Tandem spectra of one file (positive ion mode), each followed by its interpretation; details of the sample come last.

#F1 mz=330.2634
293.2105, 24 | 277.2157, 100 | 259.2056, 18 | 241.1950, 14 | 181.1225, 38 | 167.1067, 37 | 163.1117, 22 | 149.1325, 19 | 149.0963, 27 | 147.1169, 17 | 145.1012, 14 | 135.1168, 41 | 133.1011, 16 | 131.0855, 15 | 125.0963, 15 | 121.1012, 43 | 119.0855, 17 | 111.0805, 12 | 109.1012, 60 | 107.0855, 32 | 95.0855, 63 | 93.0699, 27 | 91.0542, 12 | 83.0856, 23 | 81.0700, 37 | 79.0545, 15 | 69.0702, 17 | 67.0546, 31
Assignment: Likely formula C18H32O4 ([M+NH4]+, ion C18H36NO4+). It comes off at 3.4 min.
Fragment ions: 277.2157 C18H29O2+ | 259.2056 C18H27O+ | 241.1950 C18H25+ | 181.1225 C11H17O2+ | 167.1067 C10H15O2+ | 163.1117 C11H15O+ | 149.1325 C11H17+ | 149.0963 C10H13O+ | 147.1169 C11H15+ | 145.1012 C11H13+ | 135.1168 C10H15+ | 133.1011 C10H13+ | 131.0855 C10H11+ | 125.0963 C8H13O+ | 121.1012 C9H13+ | 119.0855 C9H11+ | 111.0805 C7H11O+ | 109.1012 C8H13+ | 107.0855 C8H11+ | 95.0855 C7H11+ | 93.0699 C7H9+ | 91.0542 C7H7+ | 83.0856 C6H11+ | 81.0700 C6H9+ | 79.0545 C6H7+ | 69.0702 C5H9+ | 67.0546 C5H7+

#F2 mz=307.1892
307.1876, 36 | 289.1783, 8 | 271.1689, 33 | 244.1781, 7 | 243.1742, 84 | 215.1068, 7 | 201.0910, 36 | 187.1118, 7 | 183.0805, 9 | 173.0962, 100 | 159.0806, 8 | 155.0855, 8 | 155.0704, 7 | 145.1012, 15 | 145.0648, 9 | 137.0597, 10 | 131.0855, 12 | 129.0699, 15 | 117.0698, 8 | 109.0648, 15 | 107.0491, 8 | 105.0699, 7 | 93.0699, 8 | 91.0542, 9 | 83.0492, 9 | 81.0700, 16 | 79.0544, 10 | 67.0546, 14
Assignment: The ion is C18H27O4+. It comes off at 3.3 min.
Fragment ions: 307.1876 precursor | 271.1689 C18H23O2+ | 243.1742 C17H23O+ | 187.1118 C13H15O+ | 173.0962 C12H13O+ | 159.0806 C11H11O+ | 155.0855 C12H11+ | 155.0704 C8H11O3+ | 145.1012 C11H13+ | 145.0648 C10H9O+ | 137.0597 C8H9O2+ | 131.0855 C10H11+ | 129.0699 C10H9+ | 117.0698 C9H9+ | 109.0648 C7H9O+ | 107.0491 C7H7O+ | 105.0699 C8H9+ | 93.0699 C7H9+ | 91.0542 C7H7+ | 83.0492 C5H7O+ | 81.0700 C6H9+ | 79.0544 C6H7+ | 67.0546 C5H7+
Possible structures for C18H26O4 [M+H]+ (probability): 0.07 CCC=CCC1=C(C=CC(O)CCCCC(=O)O)CCC1=O | 0.06 CCC=CCC1=C(C=CC(O)CCCCC(=O)O)C(=O)CC1 | 0.05 CCC=CCC(O)C=CC1=C(CCCCC(=O)O)CCC1=O | 0.82 other

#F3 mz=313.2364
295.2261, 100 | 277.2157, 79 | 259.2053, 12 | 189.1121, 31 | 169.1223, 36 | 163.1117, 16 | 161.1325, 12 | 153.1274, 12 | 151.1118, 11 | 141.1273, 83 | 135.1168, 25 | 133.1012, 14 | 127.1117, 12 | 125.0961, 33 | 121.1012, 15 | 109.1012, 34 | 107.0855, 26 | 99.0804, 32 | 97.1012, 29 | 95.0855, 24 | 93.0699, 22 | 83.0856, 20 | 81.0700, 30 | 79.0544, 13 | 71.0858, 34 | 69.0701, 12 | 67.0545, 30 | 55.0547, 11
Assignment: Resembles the [M+H-H2O]+ spectrum of FA 18:2;O3 (m/z 311.2217); the precursor differs by +H2. Ion formula C18H33O4+. The scaffold is a hypothesis. It comes off at 3.3 min.
Fragment ions: 295.2261 C18H31O3+ | 277.2157 C18H29O2+ | 259.2053 C18H27O+ | 163.1117 C11H15O+ | 161.1325 C12H17+ | 153.1274 C10H17O+ | 151.1118 C10H15O+ | 135.1168 C10H15+ | 133.1012 C10H13+ | 127.1117 C8H15O+ | 125.0961 C8H13O+ | 121.1012 C9H13+ | 109.1012 C8H13+ | 107.0855 C8H11+ | 99.0804 C6H11O+ | 97.1012 C7H13+ | 95.0855 C7H11+ | 93.0699 C7H9+ | 83.0856 C6H11+ | 81.0700 C6H9+ | 79.0544 C6H7+ | 71.0858 C5H11+ | 69.0701 C5H9+ | 67.0545 C5H7+ | 55.0547 C4H7+

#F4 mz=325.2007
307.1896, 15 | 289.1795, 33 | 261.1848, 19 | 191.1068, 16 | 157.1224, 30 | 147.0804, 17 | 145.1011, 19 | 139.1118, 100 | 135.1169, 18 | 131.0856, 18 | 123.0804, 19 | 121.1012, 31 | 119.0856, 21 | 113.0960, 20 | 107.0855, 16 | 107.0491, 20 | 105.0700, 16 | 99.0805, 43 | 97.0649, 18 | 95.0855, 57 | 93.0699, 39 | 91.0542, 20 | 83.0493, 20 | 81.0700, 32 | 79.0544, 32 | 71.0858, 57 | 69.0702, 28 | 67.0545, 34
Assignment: The ion is C18H29O5+. It comes off at 3.4 min.
Fragment ions: 307.1896 C18H27O4+ | 289.1795 C18H25O3+ | 261.1848 C17H25O2+ | 191.1068 C12H15O2+ | 157.1224 C9H17O2+ | 147.0804 C10H11O+ | 145.1011 C11H13+ | 139.1118 C9H15O+ | 135.1169 C10H15+ | 131.0856 C10H11+ | 123.0804 C8H11O+ | 121.1012 C9H13+ | 119.0856 C9H11+ | 113.0960 C7H13O+ | 107.0855 C8H11+ | 107.0491 C7H7O+ | 105.0700 C8H9+ | 99.0805 C6H11O+ | 97.0649 C6H9O+ | 95.0855 C7H11+ | 93.0699 C7H9+ | 91.0542 C7H7+ | 83.0493 C5H7O+ | 81.0700 C6H9+ | 79.0544 C6H7+ | 71.0858 C5H11+ | 69.0702 C5H9+ | 67.0545 C5H7+

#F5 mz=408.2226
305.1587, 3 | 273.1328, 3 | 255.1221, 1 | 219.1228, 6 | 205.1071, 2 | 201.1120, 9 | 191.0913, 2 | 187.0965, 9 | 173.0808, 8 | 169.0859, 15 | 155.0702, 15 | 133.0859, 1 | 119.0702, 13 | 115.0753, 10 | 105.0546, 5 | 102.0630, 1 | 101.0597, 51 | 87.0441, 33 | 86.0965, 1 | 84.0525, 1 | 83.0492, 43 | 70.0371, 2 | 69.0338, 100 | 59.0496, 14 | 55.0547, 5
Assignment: Likely formula C18H30O9 ([M+NH4]+, ion C18H34NO9+). It comes off at 3.3 min.
Fragment ions: 219.1228 C10H19O5+ | 201.1120 C10H17O4+ | 187.0965 C9H15O4+ | 173.0808 C8H13O4+ | 169.0859 C9H13O3+ | 155.0702 C8H11O3+ | 119.0702 C5H11O3+ | 115.0753 C6H11O2+ | 105.0546 C4H9O3+ | 101.0597 C5H9O2+ | 87.0441 C4H7O2+ | 83.0492 C5H7O+ | 69.0338 C4H5O+ | 59.0496 C3H7O+ | 55.0547 C4H7+

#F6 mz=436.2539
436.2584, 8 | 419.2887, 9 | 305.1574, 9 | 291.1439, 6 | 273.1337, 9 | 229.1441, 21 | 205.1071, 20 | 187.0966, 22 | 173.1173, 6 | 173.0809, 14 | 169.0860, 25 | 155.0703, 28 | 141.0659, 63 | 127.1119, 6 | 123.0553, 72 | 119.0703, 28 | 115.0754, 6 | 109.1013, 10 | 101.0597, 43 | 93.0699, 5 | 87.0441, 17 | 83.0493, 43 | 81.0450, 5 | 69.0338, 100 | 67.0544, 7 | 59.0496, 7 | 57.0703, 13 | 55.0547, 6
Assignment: Likely formula C20H34O9 ([M+NH4]+, ion C20H38NO9+). It comes off at 3.3 min.
Fragment ions: 436.2584 precursor | 291.1439 C13H23O7+ | 273.1337 C13H21O6+ | 229.1441 C12H21O4+ | 205.1071 C9H17O5+ | 187.0966 C9H15O4+ | 173.1173 C9H17O3+ | 173.0809 C8H13O4+ | 169.0860 C9H13O3+ | 155.0703 C8H11O3+ | 127.1119 C8H15O+ | 119.0703 C5H11O3+ | 115.0754 C6H11O2+ | 109.1013 C8H13+ | 101.0597 C5H9O2+ | 93.0699 C7H9+ | 87.0441 C4H7O2+ | 83.0493 C5H7O+ | 69.0338 C4H5O+ | 67.0544 C5H7+ | 59.0496 C3H7O+ | 57.0703 C4H9+ | 55.0547 C4H7+

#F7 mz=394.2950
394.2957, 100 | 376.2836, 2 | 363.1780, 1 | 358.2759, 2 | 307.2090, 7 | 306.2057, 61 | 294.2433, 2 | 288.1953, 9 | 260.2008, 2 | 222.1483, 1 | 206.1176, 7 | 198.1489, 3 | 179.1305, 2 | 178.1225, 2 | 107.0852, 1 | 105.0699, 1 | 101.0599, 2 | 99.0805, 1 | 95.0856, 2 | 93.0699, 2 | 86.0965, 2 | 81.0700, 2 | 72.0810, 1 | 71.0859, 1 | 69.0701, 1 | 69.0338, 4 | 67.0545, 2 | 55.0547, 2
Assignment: Best ion formula, uncertain: C23H40NO4+. It comes off at 3.4 min.
Fragment ions: 394.2957 precursor | 306.2057 C18H28NO3+ | 206.1176 C12H16NO2+ | 198.1489 C11H20NO2+ | 81.0700 C6H9+ | 69.0338 C4H5O+

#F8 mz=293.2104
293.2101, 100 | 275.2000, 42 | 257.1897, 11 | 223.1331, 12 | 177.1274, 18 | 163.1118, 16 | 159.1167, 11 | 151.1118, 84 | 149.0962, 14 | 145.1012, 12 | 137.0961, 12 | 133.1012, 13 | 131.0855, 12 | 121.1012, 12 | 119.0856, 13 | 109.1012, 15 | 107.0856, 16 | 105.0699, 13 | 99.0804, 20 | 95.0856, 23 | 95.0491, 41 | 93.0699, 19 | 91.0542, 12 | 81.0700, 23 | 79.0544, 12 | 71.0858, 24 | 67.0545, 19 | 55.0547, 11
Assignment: The ion is C18H29O3+. It comes off at 3.3 min.
Fragment ions: 293.2101 precursor | 275.2000 C18H27O2+ | 257.1897 C18H25O+ | 223.1331 C13H19O3+ | 177.1274 C12H17O+ | 163.1118 C11H15O+ | 159.1167 C12H15+ | 151.1118 C10H15O+ | 149.0962 C10H13O+ | 145.1012 C11H13+ | 137.0961 C9H13O+ | 133.1012 C10H13+ | 131.0855 C10H11+ | 121.1012 C9H13+ | 119.0856 C9H11+ | 109.1012 C8H13+ | 107.0856 C8H11+ | 105.0699 C8H9+ | 99.0804 C6H11O+ | 95.0856 C7H11+ | 95.0491 C6H7O+ | 93.0699 C7H9+ | 91.0542 C7H7+ | 81.0700 C6H9+ | 79.0544 C6H7+ | 71.0858 C5H11+ | 67.0545 C5H7+ | 55.0547 C4H7+

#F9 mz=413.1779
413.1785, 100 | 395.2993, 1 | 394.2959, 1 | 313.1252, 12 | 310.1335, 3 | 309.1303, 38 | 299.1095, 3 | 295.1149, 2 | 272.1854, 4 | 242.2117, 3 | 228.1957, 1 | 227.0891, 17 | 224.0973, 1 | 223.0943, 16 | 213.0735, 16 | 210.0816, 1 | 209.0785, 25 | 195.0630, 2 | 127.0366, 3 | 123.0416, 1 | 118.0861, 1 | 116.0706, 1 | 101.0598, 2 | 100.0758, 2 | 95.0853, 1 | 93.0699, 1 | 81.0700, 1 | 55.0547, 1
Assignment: Likely formula C18H30O9 ([M+Na]+, ion C18H30NaO9+). It comes off at 3.3 min.
Fragment ions: 413.1785 precursor | 313.1252 C13H22NaO7+ | 309.1303 C14H22NaO6+ | 299.1095 C12H20NaO7+ | 295.1149 C13H20NaO6+ | 227.0891 C9H16NaO5+ | 223.0943 C10H16NaO4+ | 213.0735 C8H14NaO5+ | 209.0785 C9H14NaO4+ | 195.0630 C8H12NaO4+ | 127.0366 C4H8NaO3+ | 101.0598 C5H9O2+
Possible structures for C18H30O9 [M+Na]+ (probability): 0.19 CCOC(=O)CC(C)OC(=O)CC(C)OC(=O)CC(C)OC(=O)CC(C)O (in silico) | 0.81 other

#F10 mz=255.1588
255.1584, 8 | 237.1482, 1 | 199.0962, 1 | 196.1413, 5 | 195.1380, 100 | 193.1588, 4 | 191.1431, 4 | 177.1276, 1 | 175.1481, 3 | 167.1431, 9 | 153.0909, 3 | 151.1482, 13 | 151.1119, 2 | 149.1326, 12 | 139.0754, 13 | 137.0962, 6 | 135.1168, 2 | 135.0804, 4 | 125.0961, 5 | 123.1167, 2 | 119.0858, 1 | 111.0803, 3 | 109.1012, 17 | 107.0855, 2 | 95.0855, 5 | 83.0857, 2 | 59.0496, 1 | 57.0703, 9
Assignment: The ion is C14H23O4+. It comes off at 3.4 min.
Fragment ions: 255.1584 precursor | 195.1380 C12H19O2+ | 191.1431 C13H19O+ | 167.1431 C11H19O+ | 151.1482 C11H19+ | 149.1326 C11H17+ | 139.0754 C8H11O2+ | 137.0962 C9H13O+ | 125.0961 C8H13O+ | 109.1012 C8H13+ | 95.0855 C7H11+ | 57.0703 C4H9+

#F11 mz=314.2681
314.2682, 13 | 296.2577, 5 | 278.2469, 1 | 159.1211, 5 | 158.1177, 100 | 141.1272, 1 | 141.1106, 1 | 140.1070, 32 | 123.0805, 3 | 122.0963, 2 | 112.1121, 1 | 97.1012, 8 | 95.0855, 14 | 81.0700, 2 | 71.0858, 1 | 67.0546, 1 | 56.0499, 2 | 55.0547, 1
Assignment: The ion is C18H36NO3+. It comes off at 3.3 min.
Fragment ions: 314.2682 precursor | 296.2577 C18H34NO2+ | 158.1177 C8H16NO2+ | 140.1070 C8H14NO+ | 97.1012 C7H13+ | 95.0855 C7H11+

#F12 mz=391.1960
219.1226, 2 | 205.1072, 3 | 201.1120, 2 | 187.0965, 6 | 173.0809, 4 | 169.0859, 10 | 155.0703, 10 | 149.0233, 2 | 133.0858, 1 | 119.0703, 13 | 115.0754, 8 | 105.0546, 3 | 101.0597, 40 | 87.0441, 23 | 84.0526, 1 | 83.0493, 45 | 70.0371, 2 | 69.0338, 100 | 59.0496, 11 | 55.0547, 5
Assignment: Likely formula C18H30O9 ([M+H]+, ion C18H31O9+). Class: Carboxylic acids and derivatives. It comes off at 3.3 min.
Fragment ions: 187.0965 C9H15O4+ | 173.0809 C8H13O4+ | 169.0859 C9H13O3+ | 155.0703 C8H11O3+ | 119.0703 C5H11O3+ | 115.0754 C6H11O2+ | 101.0597 C5H9O2+ | 87.0441 C4H7O2+ | 83.0493 C5H7O+ | 69.0338 C4H5O+ | 59.0496 C3H7O+ | 55.0547 C4H7+

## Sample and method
Source given for the study: environmental samples
Instrument: Q Exactive
Preparation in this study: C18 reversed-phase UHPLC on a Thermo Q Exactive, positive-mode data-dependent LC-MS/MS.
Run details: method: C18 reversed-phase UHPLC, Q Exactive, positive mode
Title: EMP 500 Metabolomics
Tags: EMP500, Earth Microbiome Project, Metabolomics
